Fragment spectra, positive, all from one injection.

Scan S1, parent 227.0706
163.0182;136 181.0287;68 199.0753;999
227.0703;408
Tentative composition C14H11O3+. (p = 0.87). Retention 5.4 min.
Fragment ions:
  199.0753: C13H11O2+ (CO lost)
  227.0703: C14H11O3+ (precursor)

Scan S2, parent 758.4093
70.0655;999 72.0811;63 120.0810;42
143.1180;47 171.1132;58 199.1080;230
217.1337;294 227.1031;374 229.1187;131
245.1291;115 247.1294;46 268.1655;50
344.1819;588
The ion is C37H56N7O10+. Likely class: Carboxylic acids and derivatives. (p = 0.99). Retention 5.4 min.
Fragment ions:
  70.0655: C4H8N+
  72.0811: C4H10N+
  120.0810: C8H10N+
  143.1180: C7H15N2O+
  171.1132: C8H15N2O2+
  199.1080: C9H15N2O3+
  217.1337: C13H17N2O+
  227.1031: C10H15N2O4+
  229.1187: C10H17N2O4+
  245.1291: C14H17N2O2+
  268.1655: C13H22N3O3+
  344.1819: C15H26N3O6+

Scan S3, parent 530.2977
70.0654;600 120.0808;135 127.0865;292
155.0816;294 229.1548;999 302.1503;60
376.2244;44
C27H40N5O6+; most likely C27H39N5O6 as [M+H]+. No structure assigned. Likely class: Polypeptides. (p = 0.99). Retention 5.3 min.
Ranked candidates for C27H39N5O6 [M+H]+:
  CCC(C)C(NC(=O)C1CCCN1C(=O)C(Cc1ccccc1)NC(=O)C1CCCN1C(=O)CN)C(=O)O 49%
  CC(C)CC(NC(=O)C1CCCN1C(=O)C(Cc1ccccc1)NC(=O)C1CCCN1C(=O)CN)C(=O)O 21%
  none of these 30%
Fragment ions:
  70.0654: C4H8N+
  120.0808: C8H10N+
  127.0865: C6H11N2O+
  155.0816: C7H11N2O2+
  229.1548: C11H21N2O3+
  302.1503: C16H20N3O3+

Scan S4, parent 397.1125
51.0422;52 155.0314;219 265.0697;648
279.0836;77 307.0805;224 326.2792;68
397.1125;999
C17H18N4NaO6+; most likely C17H18N4O6 as [M+Na]+. No structure assigned. Likely class: Pteridines and derivatives. (p = 0.95). Retention 4.6 min.
Ranked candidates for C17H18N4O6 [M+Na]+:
  Cc1cc2nc3c(=O)[nH]c(=O)nc-3n(CC(O)C(O)C(=O)CO)c2cc1C 23%
  none of these 77%
Fragment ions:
  155.0314: C5H8NaO4+
  265.0697: C12H10N4NaO2+
  307.0805: C14H12N4NaO3+ (C3H6O3 lost)
  397.1125: C17H18N4NaO6+ (precursor)

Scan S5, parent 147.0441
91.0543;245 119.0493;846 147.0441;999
The ion is C9H7O2+. (p = 1.00). Retention 4.8 min.
Fragment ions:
  91.0543: C7H7+ (C2O2 lost)
  119.0493: C8H7O+ (CO lost)
  147.0441: C9H7O2+ (precursor)

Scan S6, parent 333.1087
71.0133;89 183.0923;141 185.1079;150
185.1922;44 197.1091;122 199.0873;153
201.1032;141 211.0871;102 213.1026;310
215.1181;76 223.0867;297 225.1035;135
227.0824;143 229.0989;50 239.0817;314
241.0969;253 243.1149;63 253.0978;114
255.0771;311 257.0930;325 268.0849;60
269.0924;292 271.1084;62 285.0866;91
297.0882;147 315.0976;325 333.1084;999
C16H17N2O6+; most likely C16H16N2O6 as [M+H]+. No structure assigned. (p = 0.77). Retention 5.0 min.
Fragment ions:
  71.0133: C3H3O2+
  183.0923: C12H11N2+
  185.1079: C12H13N2+
  199.0873: C12H11N2O+
  201.1032: C12H13N2O+
  211.0871: C13H11N2O+
  213.1026: C13H13N2O+
  215.1181: C13H15N2O+
  223.0867: C14H11N2O+
  227.0824: C13H11N2O2+
  239.0817: C14H11N2O2+ (C2H6O4 lost)
  241.0969: C14H13N2O2+ (C2H4O4 lost)
  253.0978: C15H13N2O2+ (CH4O4 lost)
  255.0771: C14H11N2O3+ (C2H6O3 lost)
  257.0930: C14H13N2O3+ (C2H4O3 lost)
  268.0849: C15H12N2O3+•
  269.0924: C15H13N2O3+ (CH2O2 + H2O lost)
  271.1084: C15H15N2O3+ (CH2O3 lost)
  285.0866: C15H13N2O4+ (CH4O2 lost)
  297.0882: C16H13N2O4+ (2 H2O lost)
  315.0976: C16H15N2O5+ (H2O lost)
  333.1084: C16H17N2O6+ (precursor)

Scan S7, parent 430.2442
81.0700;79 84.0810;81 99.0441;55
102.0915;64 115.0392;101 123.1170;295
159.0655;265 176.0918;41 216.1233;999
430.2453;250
The ion is C21H36NO8+. Likely class: Carboxylic acids and derivatives. (p = 0.99). Retention 4.5 min.
Fragment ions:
  81.0700: C6H9+
  84.0810: C5H10N+
  99.0441: C5H7O2+
  102.0915: C5H12NO+
  115.0392: C5H7O3+
  123.1170: C9H15+
  159.0655: C7H11O4+
  176.0918: C7H14NO4+
  216.1233: C10H18NO4+
  430.2453: C21H36NO8+ (precursor)

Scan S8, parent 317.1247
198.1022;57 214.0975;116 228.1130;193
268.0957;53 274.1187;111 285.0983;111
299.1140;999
C15H17N4O4+; most likely C15H16N4O4 as [M+H]+. No structure assigned. Likely class: Pteridines and derivatives. (p = 0.97). Retention 5.2 min.
Fragment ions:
  198.1022: C12H12N3+
  214.0975: C12H12N3O+
  228.1130: C13H14N3O+ (C2H3NO3 lost)
  274.1187: C14H16N3O3+ (HNCO lost)
  285.0983: C14H13N4O3+ (CH4O lost)
  299.1140: C15H15N4O3+ (H2O lost)

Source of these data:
MS platform: Q Exactive
Run type: medium control
Extract: methanol-water 1:1
Method: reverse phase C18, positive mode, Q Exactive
Medium: PBS 1x enriched with chemical compounds
Time: 120 h
Setting: anaerobic
Title: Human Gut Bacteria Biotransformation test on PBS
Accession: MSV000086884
